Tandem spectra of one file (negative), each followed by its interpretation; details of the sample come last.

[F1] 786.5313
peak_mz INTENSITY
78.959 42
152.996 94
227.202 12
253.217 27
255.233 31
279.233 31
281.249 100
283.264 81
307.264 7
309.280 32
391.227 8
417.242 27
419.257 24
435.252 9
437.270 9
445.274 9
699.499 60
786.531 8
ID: Head-group and chain ions give phosphatidylserine: PS 18:1_18:1, C42H78NO10P, [M-H]-. Double-bond positions are not determined.
Annotated peaks: 78.959 O3P-; 152.996 C3H6O5P-; 227.202 C14H27O2-; 253.217 C16H29O2-; 255.233 C16H31O2-; 279.233 C18H31O2-; 281.249 C18H33O2-; 283.264 C18H35O2-; 307.264 C20H35O2-; 309.280 C20H37O2-; 417.242 C21H38O6P-; 419.257 C21H40O6P-; 435.252 C21H40O7P-; 445.274 C23H42O6P-; 786.531 C42H77NO10P- precursor

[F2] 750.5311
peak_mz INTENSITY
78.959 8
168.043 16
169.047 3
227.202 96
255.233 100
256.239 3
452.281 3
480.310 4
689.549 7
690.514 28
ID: Ion C39H77NO10P-, likely [M+HCOO]- of C38H76NO8P; structure open.
Annotated peaks: 78.959 O3P-; 168.043 C4H11NO4P-; 227.202 C14H27O2-; 255.233 C16H31O2-

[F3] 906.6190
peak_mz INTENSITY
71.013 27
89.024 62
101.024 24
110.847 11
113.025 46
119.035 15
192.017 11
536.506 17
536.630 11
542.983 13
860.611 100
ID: The ion is C47H88NO15-.
Annotated peaks: 71.013 C3H3O2-; 89.024 C3H5O3-; 101.024 C4H5O3-; 113.025 C5H5O3-; 119.035 C4H7O4-; 536.506 C34H66NO3-; 860.611 C46H86NO13- (loss of CH2O2)

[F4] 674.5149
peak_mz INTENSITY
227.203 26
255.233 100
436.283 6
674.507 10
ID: Ion C37H73NO7P-, likely [M-H]- of C37H74NO7P; structure open.
Annotated peaks: 227.203 C14H27O2-; 255.233 C16H31O2-; 436.283 C21H43NO6P-; 674.507 C37H73NO7P- precursor

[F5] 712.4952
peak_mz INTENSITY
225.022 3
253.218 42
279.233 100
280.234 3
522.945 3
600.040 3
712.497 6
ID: Ion C39H71NO8P-, likely [M-H]- of C39H72NO8P; structure open.
Annotated peaks: 253.218 C16H29O2-; 279.233 C18H31O2-; 712.497 C39H71NO8P- precursor

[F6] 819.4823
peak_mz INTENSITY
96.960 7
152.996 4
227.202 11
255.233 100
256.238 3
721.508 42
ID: Unassigned.

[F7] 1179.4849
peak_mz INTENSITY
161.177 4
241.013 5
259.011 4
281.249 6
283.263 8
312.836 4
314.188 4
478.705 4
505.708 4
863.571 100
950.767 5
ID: No annotation.

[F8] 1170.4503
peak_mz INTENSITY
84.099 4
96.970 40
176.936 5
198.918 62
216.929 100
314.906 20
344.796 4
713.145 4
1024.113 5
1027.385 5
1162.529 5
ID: Not annotated.

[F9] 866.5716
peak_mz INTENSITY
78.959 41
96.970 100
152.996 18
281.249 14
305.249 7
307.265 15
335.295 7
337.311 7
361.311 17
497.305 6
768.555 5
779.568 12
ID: The ion is C45H86ClNO10P-. This ion alone may not settle the call.
Annotated peaks: 281.249 C18H33O2-; 305.249 C20H33O2-; 307.265 C20H35O2-; 335.295 C22H39O2-; 337.311 C22H41O2-; 361.311 C24H41O2-; 497.305 C28H46ClO5-

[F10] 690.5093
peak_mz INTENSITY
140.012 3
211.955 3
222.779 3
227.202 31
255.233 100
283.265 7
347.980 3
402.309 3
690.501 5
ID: Lipid: PE 16:0_16:0 (C37H74NO8P, [M-H]-). The spectrum gives chain length, not branching or attachment site.
Annotated peaks: 227.202 C14H27O2-; 255.233 C16H31O2-; 283.265 C18H35O2-; 690.501 C37H73NO8P- precursor

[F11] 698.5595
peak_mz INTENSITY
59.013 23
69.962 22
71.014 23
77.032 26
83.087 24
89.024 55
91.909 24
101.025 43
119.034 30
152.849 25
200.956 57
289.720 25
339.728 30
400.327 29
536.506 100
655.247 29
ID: Ion C40H76NO8-, likely [M-H]- of C40H77NO8; structure open. Likely class: Sphingolipids.
Annotated peaks: 59.013 C2H3O2-; 71.014 C3H3O2-; 83.087 C6H11-; 89.024 C3H5O3-; 101.025 C4H5O3-; 119.034 C4H7O4-; 536.506 C34H66NO3-

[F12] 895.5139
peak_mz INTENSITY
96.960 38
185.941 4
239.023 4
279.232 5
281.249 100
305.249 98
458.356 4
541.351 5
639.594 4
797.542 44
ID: [M+Cl]- of PI 36:3, C45H81O13P. This ion alone may not settle the call.
Annotated peaks: 279.232 C18H31O2-; 281.249 C18H33O2-; 305.249 C20H33O2-; 639.594 C40H79O5-

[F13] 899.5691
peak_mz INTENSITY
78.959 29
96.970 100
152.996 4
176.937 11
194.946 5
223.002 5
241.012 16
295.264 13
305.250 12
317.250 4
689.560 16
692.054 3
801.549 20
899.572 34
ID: Ion C48H84O13P-, likely [M-H]- of C48H85O13P; structure open. Likely class: Glycerophospholipids.
Annotated peaks: 78.959 O3P-; 96.970 H2O4P-; 223.002 C6H8O7P-; 241.012 C6H10O8P-; 295.264 C19H35O2-; 305.250 C20H33O2-; 317.250 C21H33O2-; 689.560 C39H77O9-; 899.572 C48H84O13P- precursor

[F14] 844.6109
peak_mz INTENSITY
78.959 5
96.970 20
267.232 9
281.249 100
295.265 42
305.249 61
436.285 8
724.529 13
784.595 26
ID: Best ion formula, uncertain: C46H87NO10P-.
Annotated peaks: 78.959 O3P-; 96.970 H2O4P-; 267.232 C17H31O2-; 281.249 C18H33O2-; 295.265 C19H35O2-; 305.249 C20H33O2-; 436.285 C28H38NO3-; 724.529 C41H75NO7P-

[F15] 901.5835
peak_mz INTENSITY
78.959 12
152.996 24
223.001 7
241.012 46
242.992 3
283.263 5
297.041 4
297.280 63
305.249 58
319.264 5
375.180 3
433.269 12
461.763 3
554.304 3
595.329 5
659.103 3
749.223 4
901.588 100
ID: Fragments are those of a phosphatidylinositol. Mass fits PI 19:0_20:3, C48H87O13P, as [M-H]-. Double-bond positions are not determined.
Annotated peaks: 78.959 O3P-; 152.996 C3H6O5P-; 223.001 C6H8O7P-; 241.012 C6H10O8P-; 242.992 C5H8O9P-; 297.041 C16H9O6-; 297.280 C19H37O2-; 305.249 C20H33O2-; 319.264 C21H35O2-; 901.588 C48H86O13P- precursor

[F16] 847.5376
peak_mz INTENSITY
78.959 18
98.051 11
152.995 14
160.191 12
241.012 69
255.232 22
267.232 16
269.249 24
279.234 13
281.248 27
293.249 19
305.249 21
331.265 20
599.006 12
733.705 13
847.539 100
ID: Fragments are those of a phosphatidylinositol. Mass fits PI 35:2, C44H81O13P, as [M-H]-. Sum composition; the individual chains are not resolved.
Annotated peaks: 78.959 O3P-; 152.995 C3H6O5P-; 241.012 C6H10O8P-; 267.232 C17H31O2-; 269.249 C17H33O2-; 279.234 C18H31O2-; 293.249 C19H33O2-; 305.249 C20H33O2-; 331.265 C22H35O2-; 847.539 C44H80O13P- precursor

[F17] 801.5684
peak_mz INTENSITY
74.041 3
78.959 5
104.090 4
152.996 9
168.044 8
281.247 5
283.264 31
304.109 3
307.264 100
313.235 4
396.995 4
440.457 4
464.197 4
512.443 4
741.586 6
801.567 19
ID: Lipid: PG 18:0_20:2 (C44H83O10P, [M-H]-). Chain lengths come from the fragments; sn-positions and double-bond positions are open.
Annotated peaks: 78.959 O3P-; 152.996 C3H6O5P-; 283.264 C18H35O2-; 307.264 C20H35O2-; 801.567 C44H82O10P- precursor

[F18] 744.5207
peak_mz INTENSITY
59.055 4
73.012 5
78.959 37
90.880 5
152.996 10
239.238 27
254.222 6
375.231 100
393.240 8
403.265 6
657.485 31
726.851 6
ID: Ion C40H75NO9P-, likely [M-H]- of C40H76NO9P; structure open. Likely class: Glycerophospholipids.
Annotated peaks: 78.959 O3P-; 152.996 C3H6O5P-; 239.238 C16H31O-; 375.231 C19H36O5P-; 393.240 C19H38O6P-; 403.265 C28H35O2-; 657.485 C37H70O7P- (loss of C3H5NO2)

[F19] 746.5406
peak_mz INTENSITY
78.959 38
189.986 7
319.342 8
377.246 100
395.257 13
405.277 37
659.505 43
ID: Ion C40H77NO9P-, likely [M-H]- of C40H78NO9P; structure open.
Annotated peaks: 78.959 O3P-; 377.246 C19H38O5P-; 395.257 C19H40O6P-; 405.277 C21H42O5P-

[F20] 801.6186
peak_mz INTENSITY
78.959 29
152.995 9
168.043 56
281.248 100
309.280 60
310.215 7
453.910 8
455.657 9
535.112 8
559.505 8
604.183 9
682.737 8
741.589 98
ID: SM 38:2;O2, C43H85N2O6P, [M+HCOO]-; sphingomyelin by its class-specific fragments. Sum composition; the individual chains are not resolved.
Annotated peaks: 78.959 O3P-; 168.043 C4H11NO4P-; 281.248 C18H33O2-; 309.280 C20H37O2-; 310.215 C14H33NO4P-; 559.505 C32H67N2O5-

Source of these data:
Source: Homo sapiens
Acquired on: Thermo Q Exactive Orbitrap
Extract: butanol-methanol (1:1)
Material: LNCaP AI cells
Method: negative polarity, reversed-phase C18
Strain: LNCaP AI
Run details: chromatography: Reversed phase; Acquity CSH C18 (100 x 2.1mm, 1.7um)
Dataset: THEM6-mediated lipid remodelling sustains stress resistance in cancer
